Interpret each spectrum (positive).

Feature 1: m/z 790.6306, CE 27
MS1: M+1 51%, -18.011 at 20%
86.0960|27
184.0722|999 C5H15NO4P+
185.0757|57
186.0765|22
790.6251|23 precursor
Interpretation: Level 3: PC 36:0 | C44H88NO8P | [M+H]+. Retention 824 s.

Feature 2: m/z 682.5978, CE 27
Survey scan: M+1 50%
81.0695|46 C6H9+
83.0851|41 C6H11+
95.0851|102 C7H11+
97.1007|42 C7H13+
109.1006|86 C8H13+
111.1160|24
121.1003|27
123.1161|39
127.1112|30
135.1159|28
239.2355|39
247.2401|25
262.2510|34
265.2511|78 C18H33O+
280.2618|42 C18H34NO+
298.2723|23
381.2974|182 C23H41O4+
383.3129|999 C23H43O4+
409.3284|622 C25H45O4+
411.3433|61 C25H47O4+
437.3595|40 C27H49O4+
465.3909|98 C29H53O4+
496.2657|46
497.2675|41
521.4532|134 C33H61O4+ (C8H19NO2 lost)
549.4846|63 C35H65O4+ (C6H15NO2 lost)
552.3275|51
553.3315|101
577.5151|480 C37H69O4+ (C4H11NO2 lost)
605.5470|53 C39H73O4+ (C2H7NO2 lost)
608.3928|26
609.3939|97
646.6101|30
647.5858|27
664.6188|88
665.4546|46
Interpretation: [M+NH4]+ of TG 38:1, C41H76O6 (rule-based lipid annotation). Retention 800 s.

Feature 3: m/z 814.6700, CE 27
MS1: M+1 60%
81.0695|63 C6H9+
93.0695|20
95.0851|66 C7H11+
107.0850|33
109.1007|56 C8H13+
121.1006|46 C9H13+
123.1162|38
135.1161|35
149.1317|47 C11H17+
151.0745|28
161.1315|21
163.1472|26
169.0850|25
184.0723|599 C5H15NO4P+
197.0797|999 C10H13O4+
Interpretation: Level 4: C47H93NO7P+. Retention 801 s.

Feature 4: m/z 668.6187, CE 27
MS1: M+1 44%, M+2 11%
81.0695|36
83.0851|39
95.0851|60 C7H11+
97.1007|53 C7H13+
109.1005|43 C8H13+
111.1162|25
121.1007|30
123.1160|31
135.1160|28
247.2404|28
265.2509|66 C18H33O+
295.2971|28
313.3080|23
339.2869|999 C21H39O3+
369.3336|979 C23H45O3+
633.5772|837 C41H77O4+ (H2O + NH3 lost)
650.6397|110
Interpretation: [M+NH4]+ of DG 18:1_20:0, C41H78O5 (rule-based lipid annotation). Double-bond positions are not determined. Retention 808 s.

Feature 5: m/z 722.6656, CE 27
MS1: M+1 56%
81.0695|62 C6H9+
83.0849|31
95.0850|81 C7H11+
97.1007|41 C7H13+
109.1006|60 C8H13+
111.1161|25
121.1004|30
123.1161|50 C9H15+
135.1158|21
137.1315|24
245.2247|55 C18H29+
263.2354|64 C18H31O+
337.2713|854 C21H37O3+
425.3959|999 C27H53O3+
687.6242|576 C45H83O4+ (H2O + NH3 lost)
Interpretation: Level 3: DG 18:2_24:0 | C45H84O5 | [M+NH4]+. Retention 837 s.

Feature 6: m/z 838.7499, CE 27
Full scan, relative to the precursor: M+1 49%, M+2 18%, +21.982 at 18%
81.0695|109 C6H9+
83.0851|70 C6H11+
85.1008|39
86.0959|39
95.0850|177 C7H11+
97.1006|94 C7H13+
109.1006|139 C8H13+
111.1162|54 C8H15+
121.1003|50 C9H13+
123.1161|91 C9H15+
135.1161|31
137.1317|53 C10H17+
146.9808|161
151.1470|32
161.1316|36
211.2040|79 C14H27O+
239.2354|75 C16H31O+
245.2246|103 C18H29+
263.2351|118 C18H31O+
285.2404|100 C17H33O3+
299.2563|36
313.2714|113 C19H37O3+
337.2716|57 C21H37O3+
423.3441|76 C26H47O4+
439.3386|101 C26H47O5+
451.3753|84 C28H51O4+
467.3700|115 C28H51O5+
523.4684|999 C33H63O4+
547.4683|380
551.4999|98 C35H67O4+
565.4788|517 C35H65O5+
575.4996|327
593.5098|368 C37H69O5+
633.5770|78 C41H77O4+
655.5588|234
779.5522|109
Interpretation: Composition C51H100NO7+; not identified further. Retention 836 s.

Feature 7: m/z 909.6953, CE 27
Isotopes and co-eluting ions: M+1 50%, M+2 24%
81.0695|48 C6H9+
95.0851|61 C7H11+
101.0753|37
147.1158|33 C11H15+
167.0544|40 C5H11O6+
198.0611|30
261.2203|31 C18H29O+
275.1996|40 C18H27O2+
277.2151|81 C18H29O2+
278.1150|28
278.2191|39
279.2304|56 C18H31O2+
280.2363|32
299.0605|43
313.2719|42 C19H37O3+
314.2762|38
339.2875|34 C21H39O3+
340.2898|29
355.0688|68
357.0689|46
359.0271|55
360.0278|59
361.0251|35
371.0228|30
406.8039|30
406.8446|43
431.0887|30
577.5165|64 C37H69O4+
578.5208|103
580.5366|92
608.4919|48
610.5078|34
613.4764|33
635.5197|42 C39H71O6+
636.5255|108
909.6828|999 precursor
Interpretation: Tentative composition C55H98KO7+. Retention 830 s.

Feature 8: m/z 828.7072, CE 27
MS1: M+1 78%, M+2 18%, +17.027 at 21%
81.0694|193 C6H9+
83.0850|58 C6H11+
89.0593|50
93.0693|67 C7H9+
95.0851|224 C7H11+
97.1006|43 C7H13+
107.0849|78 C8H11+
109.1004|152 C8H13+
121.1005|162 C9H13+
123.1160|117 C9H15+
133.0849|43
133.1006|67 C10H13+
135.1160|165 C10H15+
137.1317|67 C10H17+
147.1160|57 C11H15+
149.1315|82 C11H17+
161.1315|67 C12H17+
163.1470|48 C12H19+
175.1471|39
177.1626|43 C13H21+
184.0721|999
205.1939|97 C15H25+
217.1940|49 C16H25+
261.2199|50 C18H29O+
263.2347|128 C18H31O+
309.2403|98 C19H33O3+
337.2709|227 C21H37O3+
531.4376|906 C34H59O4+
533.4518|188 C34H61O4+
559.4687|294 C36H63O4+
571.4684|652 C37H63O4+
573.4819|166 C37H65O4+
585.4824|44 C38H65O4+
597.4847|151 C39H65O4+
599.4996|377 C39H67O4+
687.6277|42 C45H83O4+ (C7H11NO2 lost)
Interpretation: triacylglycerol; TG 49:5; C52H90O6; [M+NH4]+. Retention 841 s.

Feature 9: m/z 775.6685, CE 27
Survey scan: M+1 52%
86.0960|29
184.0721|999 C5H15NO4P+
185.0756|61
Interpretation: C44H92N2O6P+; most likely C44H91N2O6P as [M+H]+. No structure assigned. Retention 817 s.

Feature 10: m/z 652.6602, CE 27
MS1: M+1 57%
81.0694|9 C6H9+
85.1004|5
89.0591|7
95.0850|6
133.0849|7
266.2821|18 C18H36N+
284.2929|88 C18H38NO+
302.3036|13 C18H40NO2+
312.3240|37 C20H42NO+
337.2716|40
339.3235|91 C22H43O2+
340.3551|132 C22H46NO+
367.3541|25 C24H47O2+
368.3862|21 C24H50NO+
395.3859|52 C26H51O2+
616.6362|10 C42H82NO+ (2 H2O lost)
617.5832|11
634.6456|186 C42H84NO2+ (H2O lost)
634.7064|6
652.6561|999 precursor
Interpretation: C42H86NO3+; most likely C42H85NO3 as [M+H]+. No structure assigned. Class: Sphingolipids. Retention 824 s.

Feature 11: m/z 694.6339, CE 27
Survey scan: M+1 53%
81.0695|61 C6H9+
83.0852|36
95.0850|103 C7H11+
97.1006|45 C7H13+
109.1006|69 C8H13+
121.1004|25
123.1160|43 C9H15+
137.1317|23
149.1313|20
175.1467|20
245.2246|51 C18H29+
263.2349|73 C18H31O+
337.2712|821 C21H37O3+
339.2873|46 C21H39O3+
395.3490|44 C25H47O3+
397.3647|999 C25H49O3+
659.5928|634 C43H79O4+ (H2O + NH3 lost)
Interpretation: Lipid: DG 18:2_22:0 (C43H80O5, [M+NH4]+). Retention 813 s.

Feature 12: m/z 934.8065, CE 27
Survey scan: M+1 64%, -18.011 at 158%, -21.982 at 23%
81.0695|167 C6H9+
83.0851|84 C6H11+
93.0694|69 C7H9+
95.0851|255 C7H11+
97.1006|108 C7H13+
107.0850|78 C8H11+
109.1006|165 C8H13+
121.1005|152 C9H13+
123.1162|101 C9H15+
135.1160|161 C10H15+
137.1316|67 C10H17+
147.1159|76 C11H15+
149.1315|105 C11H17+
245.2249|72 C18H29+
261.2196|164 C18H29O+
263.2354|83 C18H31O+
265.2508|171 C18H33O+
277.2148|82 C18H29O2+
279.2301|362 C18H31O2+
337.2710|102 C21H37O3+
339.2870|506 C21H39O3+
341.3027|72 C21H41O3+
353.2662|141 C21H37O4+
493.3856|100 C30H53O5+
599.5003|80
601.5152|177 C39H69O4+
603.5306|999 C39H71O4+
604.5350|103
605.5420|186
615.4943|201
617.5097|954 C39H69O5+
619.5249|390 C39H71O5+
633.5035|87 C39H69O6+
634.5077|79
635.5186|436 C39H71O6+
899.7635|100 C57H103O7+ (H2O + NH3 lost)
Interpretation: Tentative composition C57H108NO8+. Retention 809 s.

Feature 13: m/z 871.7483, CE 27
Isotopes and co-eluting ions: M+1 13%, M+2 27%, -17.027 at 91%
81.0695|304 C6H9+
82.0724|77
93.0690|87 C7H9+
95.0851|304 C7H11+
96.0879|86
107.0845|92 C8H11+
109.1006|172 C8H13+
119.0842|90 C9H11+
121.1006|107 C9H13+
122.1034|68
123.1161|117 C9H15+
133.0999|84 C10H13+
135.1160|141 C10H15+
147.1155|74 C11H15+
161.1311|83 C12H17+
162.1341|67
263.2351|89 C18H31O+
264.2378|85
277.2139|67 C18H29O2+
319.2221|72 C15H31N2O5+
321.2374|67 C15H33N2O5+
337.2708|82 C21H37O3+
338.2749|103
339.2773|70 C23H35N2+
571.4677|149
572.4713|475
573.4751|999
574.4788|832 C36H64NO4+
575.4890|143
576.4957|105 C36H66NO4+
599.4932|99 C34H67N2O6+
600.5003|321
601.5055|637
602.5091|478 C38H68NO4+
614.4798|69
615.4893|220
Interpretation: Composition C54H99N2O6+; not identified further. Another ion of the same compound would help confirm this. Retention 849 s.

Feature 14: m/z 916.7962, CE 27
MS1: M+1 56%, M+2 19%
81.0695|139 C6H9+
83.0851|60 C6H11+
93.0694|50 C7H9+
95.0851|174 C7H11+
97.1007|59 C7H13+
107.0849|49 C8H11+
109.1006|103 C8H13+
121.1005|97 C9H13+
123.1161|71 C9H15+
135.1160|90 C10H15+
147.1159|79 C11H15+
149.1316|76 C11H17+
163.1471|69 C12H19+
243.2090|78 C18H27+
245.2250|69 C18H29+
261.2195|149 C18H29O+
263.2356|93 C18H31O+
265.2515|76 C18H33O+
279.2300|91 C18H31O2+
280.2335|68
317.2452|54 C21H33O2+
337.2715|78 C21H37O3+
339.2871|133 C21H39O3+
525.4632|50 C36H61O2+
543.4739|47 C36H63O3+
599.4995|641 C39H67O4+
600.5026|73
601.5145|999 C39H69O4+
602.5182|271
603.5244|405
615.4929|56 C39H67O5+
616.4976|175
617.5037|306
618.5129|330
619.5169|388
881.7533|124 C57H101O6+ (H2O + NH3 lost)
Interpretation: Composition C57H106NO7+; not identified further. Retention 814 s.

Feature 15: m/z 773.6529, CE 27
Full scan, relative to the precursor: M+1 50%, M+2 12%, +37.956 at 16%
86.0960|27
184.0721|999 C5H15NO4P+
185.0754|21
647.5546|26
Interpretation: Lipid: SM 39:1;O2 (C44H89N2O6P, [M+H]+). Sum composition; the individual chains are not resolved. Retention 801 s.

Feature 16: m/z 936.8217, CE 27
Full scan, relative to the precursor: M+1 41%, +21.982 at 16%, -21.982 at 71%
81.0695|112 C6H9+
83.0851|91 C6H11+
95.0850|207 C7H11+
97.1007|122 C7H13+
109.1007|220 C8H13+
121.1008|110 C9H13+
123.1163|101 C9H15+
135.1163|99 C10H15+
137.1318|92 C10H17+
149.1315|72 C11H17+
245.2253|83 C18H29+
261.2197|188 C18H29O+
265.2513|121 C18H33O+
279.2304|275 C18H31O2+
337.2718|74 C21H37O3+
339.2873|308 C21H39O3+
340.2908|66
341.3027|207 C21H41O3+
353.2664|180 C21H37O4+
355.2808|73 C21H39O4+
601.5127|70
603.5308|325 C39H71O4+
604.5344|70
605.5460|999 C39H73O4+
606.5502|116
607.5563|131
617.5095|808
619.5250|749 C39H71O5+
621.5380|143 C39H73O5+
634.5098|104
635.5198|222 C39H71O6+
636.5250|125
637.5292|202
654.4749|74
868.7018|306
901.7781|107 C57H105O7+ (H2O + NH3 lost)
Interpretation: Composition C57H110NO8+; not identified further. Retention 822 s.

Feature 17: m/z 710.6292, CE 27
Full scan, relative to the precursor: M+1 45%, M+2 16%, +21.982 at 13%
81.0692|63 C6H9+
83.0848|46 C6H11+
95.0850|112 C7H11+
97.1004|44 C7H13+
99.0796|57 C6H11O+
109.1007|76 C8H13+
111.1160|36
121.1001|31
123.1158|51 C9H15+
135.1159|37
137.1317|24
155.1418|27
183.1726|26
239.2354|23
247.2409|23
265.2508|95 C18H33O+
267.2668|28
338.2749|42
381.2972|29
383.3127|32
407.4668|26
409.3284|424 C25H45O4+
411.3123|38
411.3441|999 C25H47O4+
412.3846|30
413.3886|23
437.3595|396 C27H49O4+
439.3758|95 C27H51O4+
465.3904|130 C29H53O4+
467.4051|40 C29H55O4+
493.4221|183 C31H57O4+
521.4539|127 C33H61O4+ (C10H23NO2 lost)
549.4832|126 C35H65O4+ (C8H19NO2 lost)
577.5154|290 C37H69O4+ (C6H15NO2 lost)
605.5458|272 C39H73O4+ (C4H11NO2 lost)
675.6143|30
Interpretation: [M+NH4]+ of TG 40:1, C43H80O6 (rule-based lipid annotation). Retention 823 s.

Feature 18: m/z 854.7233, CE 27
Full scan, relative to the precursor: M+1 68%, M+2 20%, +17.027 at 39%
81.0695|116 C6H9+
83.0849|26
91.0535|23
93.0695|55 C7H9+
95.0850|171 C7H11+
97.1008|37
107.0851|49 C8H11+
109.1006|111 C8H13+
119.0846|29
121.1004|100 C9H13+
123.1161|95 C9H15+
133.1002|38
135.1160|73 C10H15+
137.1313|35
147.1158|49 C11H15+
149.1313|55 C11H17+
151.1466|22
161.1312|51 C12H17+
163.1471|43 C12H19+
173.1310|22
175.1472|42 C13H19+
184.0720|34
205.1936|39
245.2243|35
261.2192|59 C18H29O+
263.2351|117 C18H31O+
319.2610|30
335.2556|69 C21H35O3+
337.2714|164 C21H37O3+
483.4169|40 C33H55O2+
538.4878|22
539.4900|33
557.4528|546 C36H61O4+
559.4691|103 C36H63O4+
597.4840|263 C39H65O4+
599.4994|999 C39H67O4+
Interpretation: Level 3: TG 51:6 | C54H92O6 | [M+NH4]+. Retention 844 s.

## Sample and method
Source: Helicoverpa armigera
MS platform: Thermo Fusion Tribrid Orbitrap
Sample: method: positive mode; time: early response (0.5-6 h); treatment: artificial diet with rCanPI-7 protease inhibitor; medium: artificial diet; material: whole larvae; chromatography: Reversed phase; ACQUITY UPLC HSS T3 (100 x 2.1mm,1.8um)
Dataset: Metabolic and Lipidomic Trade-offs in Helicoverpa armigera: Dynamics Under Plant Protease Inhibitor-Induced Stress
